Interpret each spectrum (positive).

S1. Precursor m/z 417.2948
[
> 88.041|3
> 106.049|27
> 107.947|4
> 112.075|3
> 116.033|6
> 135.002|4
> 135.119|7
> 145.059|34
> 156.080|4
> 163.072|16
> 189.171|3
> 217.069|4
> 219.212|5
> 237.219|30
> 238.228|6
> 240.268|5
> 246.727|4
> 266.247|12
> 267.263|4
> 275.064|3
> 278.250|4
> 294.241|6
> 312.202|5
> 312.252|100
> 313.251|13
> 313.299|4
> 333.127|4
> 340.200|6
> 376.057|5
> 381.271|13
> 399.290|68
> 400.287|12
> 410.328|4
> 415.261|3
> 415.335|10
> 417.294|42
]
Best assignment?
Fragments: 312.252 C18H34NO3+, 237.219 C16H29O+, 145.059 C5H9N2O3+. C21H41N2O6+; most likely C21H40N2O6 as [M+H]+. No structure assigned. Likely class: Carboxylic acids and derivatives. Observed at 7.2 min.
Structure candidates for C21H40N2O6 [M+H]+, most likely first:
CCCCCCCCCCCCCC(O)CC(=O)NCC(=O)NC(CO)C(=O)O (in silico), p=20%
CC(C)CCCCCCCCCCC(O)CC(=O)NCC(=O)NC(CO)C(=O)O (in silico), p=4%
something else, p=76%

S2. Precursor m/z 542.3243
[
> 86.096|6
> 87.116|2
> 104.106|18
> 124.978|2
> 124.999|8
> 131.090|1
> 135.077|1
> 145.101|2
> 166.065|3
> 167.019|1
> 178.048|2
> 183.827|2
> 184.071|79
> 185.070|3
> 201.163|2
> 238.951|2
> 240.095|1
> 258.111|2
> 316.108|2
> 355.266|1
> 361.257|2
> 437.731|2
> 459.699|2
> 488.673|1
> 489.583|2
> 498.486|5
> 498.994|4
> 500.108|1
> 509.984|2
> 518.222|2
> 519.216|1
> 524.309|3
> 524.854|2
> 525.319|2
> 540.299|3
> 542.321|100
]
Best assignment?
Fragment formulas: 124.999 C2H6O4P+, 104.106 C5H14NO+. Fragments are those of a lysophosphatidylcholine. Mass fits LPC 20:5, C28H48NO7P, as [M+H]+. Observed at 6.9 min.

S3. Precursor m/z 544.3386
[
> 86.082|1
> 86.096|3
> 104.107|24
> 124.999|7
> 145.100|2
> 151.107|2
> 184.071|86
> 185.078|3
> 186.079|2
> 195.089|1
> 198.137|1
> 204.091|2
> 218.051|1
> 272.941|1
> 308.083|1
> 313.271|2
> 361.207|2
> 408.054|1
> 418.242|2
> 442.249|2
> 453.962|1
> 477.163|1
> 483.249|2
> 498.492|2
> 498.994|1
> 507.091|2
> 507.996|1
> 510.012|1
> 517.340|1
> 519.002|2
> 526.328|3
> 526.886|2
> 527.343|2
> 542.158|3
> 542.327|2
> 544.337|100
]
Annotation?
Assigned ions: 184.071 C5H15NO4P+, 124.999 C2H6O4P+, 104.107 C5H14NO+. Level 3: LPC 20:4 | C28H50NO7P | [M+H]+. Double-bond position and branching are not determined. Observed at 7.3 min.

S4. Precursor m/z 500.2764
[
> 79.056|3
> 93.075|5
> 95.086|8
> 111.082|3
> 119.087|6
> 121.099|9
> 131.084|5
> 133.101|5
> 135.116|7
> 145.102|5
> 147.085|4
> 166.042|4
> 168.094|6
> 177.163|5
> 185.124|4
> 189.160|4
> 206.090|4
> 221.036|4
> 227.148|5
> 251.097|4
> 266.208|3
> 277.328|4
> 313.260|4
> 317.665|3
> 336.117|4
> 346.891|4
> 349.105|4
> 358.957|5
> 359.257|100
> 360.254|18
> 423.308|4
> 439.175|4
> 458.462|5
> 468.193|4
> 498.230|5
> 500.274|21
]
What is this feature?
Assigned ions: 360.254 C22H34NO3+, 359.257 C23H35O3+. Level 3: LPE 20:5 | C25H42NO7P | [M+H]+. Observed at 6.7 min.

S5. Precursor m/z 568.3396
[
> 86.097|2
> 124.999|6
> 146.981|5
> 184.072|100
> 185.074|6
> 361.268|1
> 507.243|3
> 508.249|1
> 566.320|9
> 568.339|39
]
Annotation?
Fragments: 184.072 C5H15NO4P+, 124.999 C2H6O4P+. The ion is C30H51NO7P+. Observed at 7.2 min.

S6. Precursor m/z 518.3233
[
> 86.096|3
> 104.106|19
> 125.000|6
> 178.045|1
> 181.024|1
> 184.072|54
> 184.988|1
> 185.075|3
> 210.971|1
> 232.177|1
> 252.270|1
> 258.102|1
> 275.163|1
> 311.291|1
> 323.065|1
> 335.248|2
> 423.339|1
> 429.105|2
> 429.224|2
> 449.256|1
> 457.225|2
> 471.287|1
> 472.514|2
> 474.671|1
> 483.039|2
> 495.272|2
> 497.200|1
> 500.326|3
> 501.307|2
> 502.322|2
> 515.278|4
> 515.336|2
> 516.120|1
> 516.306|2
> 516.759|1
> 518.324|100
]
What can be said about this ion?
Assigned ions: 184.072 C5H15NO4P+, 125.000 C2H6O4P+, 104.106 C5H14NO+. [M+H]+ of LPC 18:3, C26H48NO7P (rule-based lipid annotation). Observed at 6.8 min.

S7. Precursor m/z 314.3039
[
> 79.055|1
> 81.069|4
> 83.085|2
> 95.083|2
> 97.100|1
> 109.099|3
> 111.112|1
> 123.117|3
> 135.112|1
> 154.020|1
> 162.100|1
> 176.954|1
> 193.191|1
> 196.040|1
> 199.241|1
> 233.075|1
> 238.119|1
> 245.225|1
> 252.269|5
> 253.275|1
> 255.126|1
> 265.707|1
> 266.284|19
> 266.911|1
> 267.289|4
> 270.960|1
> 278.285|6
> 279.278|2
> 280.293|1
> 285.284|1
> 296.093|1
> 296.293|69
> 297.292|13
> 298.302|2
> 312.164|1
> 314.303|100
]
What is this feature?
C19H40NO2+; most likely C19H39NO2 as [M+H]+. No structure assigned. Observed at 7.1 min.

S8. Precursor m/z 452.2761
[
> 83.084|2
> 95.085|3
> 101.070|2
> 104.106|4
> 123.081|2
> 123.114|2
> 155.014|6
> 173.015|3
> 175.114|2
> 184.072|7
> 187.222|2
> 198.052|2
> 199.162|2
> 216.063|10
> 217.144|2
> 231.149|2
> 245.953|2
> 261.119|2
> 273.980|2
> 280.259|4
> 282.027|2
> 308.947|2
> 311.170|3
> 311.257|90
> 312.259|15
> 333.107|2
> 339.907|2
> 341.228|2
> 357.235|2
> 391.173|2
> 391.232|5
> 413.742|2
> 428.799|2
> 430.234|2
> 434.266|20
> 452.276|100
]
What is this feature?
Main product ions: 434.266 C21H41NO6P+, 311.257 C19H35O3+, 216.063 C5H15NO6P+, 184.072 C5H15NO4P+, 104.106 C5H14NO+. The ion is C21H43NO7P+. Observed at 6.9 min.

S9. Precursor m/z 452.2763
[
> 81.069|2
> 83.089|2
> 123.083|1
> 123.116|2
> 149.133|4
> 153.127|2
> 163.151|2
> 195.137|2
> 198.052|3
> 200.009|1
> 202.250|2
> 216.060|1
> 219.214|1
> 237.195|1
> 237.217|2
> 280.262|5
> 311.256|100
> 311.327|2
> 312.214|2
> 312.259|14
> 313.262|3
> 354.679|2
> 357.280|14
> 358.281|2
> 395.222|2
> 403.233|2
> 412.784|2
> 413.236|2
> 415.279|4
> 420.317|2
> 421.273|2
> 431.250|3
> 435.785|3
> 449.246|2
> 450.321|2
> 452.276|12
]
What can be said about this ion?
Main product ions: 311.256 C19H35O3+, 280.262 C18H34NO+. LPE 16:1, C21H42NO7P, [M+H]+; lysophosphatidylethanolamine by its class-specific fragments. Observed at 6.7 min.

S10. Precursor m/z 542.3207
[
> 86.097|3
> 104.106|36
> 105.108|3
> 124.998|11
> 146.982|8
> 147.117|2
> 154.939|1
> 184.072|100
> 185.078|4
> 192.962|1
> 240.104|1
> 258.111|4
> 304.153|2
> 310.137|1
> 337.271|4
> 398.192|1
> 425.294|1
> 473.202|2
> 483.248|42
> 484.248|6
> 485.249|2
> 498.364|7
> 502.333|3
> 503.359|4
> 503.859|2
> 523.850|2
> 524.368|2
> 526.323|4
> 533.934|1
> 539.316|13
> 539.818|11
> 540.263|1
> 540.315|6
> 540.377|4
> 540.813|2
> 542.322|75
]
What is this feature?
Assigned ions: 483.248 C23H41NaO7P+, 104.106 C5H14NO+. The ion is C26H50NNaO7P+. Observed at 7.3 min.

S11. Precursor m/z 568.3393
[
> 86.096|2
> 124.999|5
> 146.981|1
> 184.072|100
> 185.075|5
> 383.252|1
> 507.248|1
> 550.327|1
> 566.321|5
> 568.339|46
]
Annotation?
Peaks explained: 184.072 C5H15NO4P+, 124.999 C2H6O4P+. The ion is C30H51NO7P+. Observed at 7.2 min.

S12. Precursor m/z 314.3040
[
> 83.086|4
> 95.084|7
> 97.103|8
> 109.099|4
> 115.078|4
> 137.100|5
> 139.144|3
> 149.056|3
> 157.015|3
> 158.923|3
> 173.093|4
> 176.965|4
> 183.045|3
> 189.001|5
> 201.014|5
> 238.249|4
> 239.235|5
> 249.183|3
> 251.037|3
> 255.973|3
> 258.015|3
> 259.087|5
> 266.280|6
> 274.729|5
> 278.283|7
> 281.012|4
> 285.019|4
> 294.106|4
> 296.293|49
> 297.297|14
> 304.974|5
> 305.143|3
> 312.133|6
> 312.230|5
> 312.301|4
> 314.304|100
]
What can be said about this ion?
Peaks explained: 296.293 C19H38NO+, 278.283 C19H36N+, 97.103 C7H13+, 95.084 C7H11+. The ion is C19H40NO2+. Observed at 7.2 min.
Structure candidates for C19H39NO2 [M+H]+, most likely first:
13-hydroxynonadecanamide, CCCCCCC(O)CCCCCCCCCCCC(N)=O, p=4%
12-hydroxynonadecanamide, CCCCCCCC(O)CCCCCCCCCCC(N)=O, p=3%
11-hydroxynonadecanamide, CCCCCCCCC(O)CCCCCCCCCC(N)=O, p=3%
something else, p=90%

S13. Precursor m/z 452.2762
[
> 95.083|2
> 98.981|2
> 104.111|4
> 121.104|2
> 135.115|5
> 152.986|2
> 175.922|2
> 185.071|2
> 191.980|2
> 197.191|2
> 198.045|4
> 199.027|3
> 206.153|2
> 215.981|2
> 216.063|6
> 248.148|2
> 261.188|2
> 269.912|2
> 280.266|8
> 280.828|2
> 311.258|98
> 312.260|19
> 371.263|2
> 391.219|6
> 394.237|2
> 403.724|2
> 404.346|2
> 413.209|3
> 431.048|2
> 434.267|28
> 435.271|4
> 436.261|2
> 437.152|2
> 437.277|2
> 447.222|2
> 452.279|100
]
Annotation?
Peaks explained: 434.267 C21H41NO6P+, 311.258 C19H35O3+. [M+H]+ of LPE 16:1, C21H42NO7P (rule-based lipid annotation). Observed at 6.9 min.

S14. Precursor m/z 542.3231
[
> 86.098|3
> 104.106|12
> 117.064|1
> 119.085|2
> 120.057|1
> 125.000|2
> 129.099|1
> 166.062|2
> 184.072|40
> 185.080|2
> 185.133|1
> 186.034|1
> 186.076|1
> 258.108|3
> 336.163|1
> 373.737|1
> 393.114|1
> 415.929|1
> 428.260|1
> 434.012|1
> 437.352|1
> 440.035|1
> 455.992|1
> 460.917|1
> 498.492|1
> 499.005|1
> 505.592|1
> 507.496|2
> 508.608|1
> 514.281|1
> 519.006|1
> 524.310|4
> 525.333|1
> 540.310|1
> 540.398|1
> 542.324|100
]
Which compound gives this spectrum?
Peaks explained: 524.310 C28H47NO6P+, 258.108 C8H21NO6P+, 184.072 C5H15NO4P+, 104.106 C5H14NO+. Level 3: LPC 20:5 | C28H48NO7P | [M+H]+. Observed at 6.9 min.

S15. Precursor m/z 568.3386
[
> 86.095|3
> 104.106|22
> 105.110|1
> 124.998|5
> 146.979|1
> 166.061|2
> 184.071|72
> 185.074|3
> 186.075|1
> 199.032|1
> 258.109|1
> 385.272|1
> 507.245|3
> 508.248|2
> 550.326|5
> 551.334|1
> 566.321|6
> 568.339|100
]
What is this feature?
Peaks explained: 550.326 C30H49NO6P+, 184.071 C5H15NO4P+, 104.106 C5H14NO+, 86.095 C5H12N+. lysophosphatidylcholine; LPC 22:6; C30H50NO7P; [M+H]+. Observed at 7.3 min.

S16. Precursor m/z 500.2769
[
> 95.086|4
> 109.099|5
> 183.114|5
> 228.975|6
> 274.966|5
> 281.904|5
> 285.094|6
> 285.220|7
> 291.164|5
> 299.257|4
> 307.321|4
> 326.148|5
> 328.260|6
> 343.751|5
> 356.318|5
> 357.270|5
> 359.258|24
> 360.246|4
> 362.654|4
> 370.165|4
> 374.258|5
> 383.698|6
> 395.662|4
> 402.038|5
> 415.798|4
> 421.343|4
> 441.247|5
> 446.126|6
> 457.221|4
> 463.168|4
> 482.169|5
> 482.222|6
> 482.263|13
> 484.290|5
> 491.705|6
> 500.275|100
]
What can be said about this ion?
Fragments: 482.263 C25H41NO6P+, 359.258 C23H35O3+, 285.220 C20H29O+, 183.114 C7H20O3P+. Lipid: LPE 20:5 (C25H42NO7P, [M+H]+). Observed at 6.8 min.

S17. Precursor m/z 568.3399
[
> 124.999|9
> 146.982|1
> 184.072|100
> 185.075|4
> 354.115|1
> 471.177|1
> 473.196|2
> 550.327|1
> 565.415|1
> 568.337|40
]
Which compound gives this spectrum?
The ion is C30H51NO7P+. Likely class: Glycerophospholipids. Observed at 7.2 min.

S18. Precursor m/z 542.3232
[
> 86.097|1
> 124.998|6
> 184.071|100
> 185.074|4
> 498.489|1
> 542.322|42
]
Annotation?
The ion is C28H49NO7P+. Likely class: Glycerophospholipids. Observed at 6.7 min.

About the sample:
Source: Mus musculus
Instrument: maXis
Antibiotics: none
Extract: ethanol-water (9:1)
Strain: C57Bl/6
Health: NASH,lean, adenomas
Material: feces
Genotype: wild type
Method: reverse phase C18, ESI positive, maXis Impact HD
Time: 11 months
Treatment: normal chow diet
Title: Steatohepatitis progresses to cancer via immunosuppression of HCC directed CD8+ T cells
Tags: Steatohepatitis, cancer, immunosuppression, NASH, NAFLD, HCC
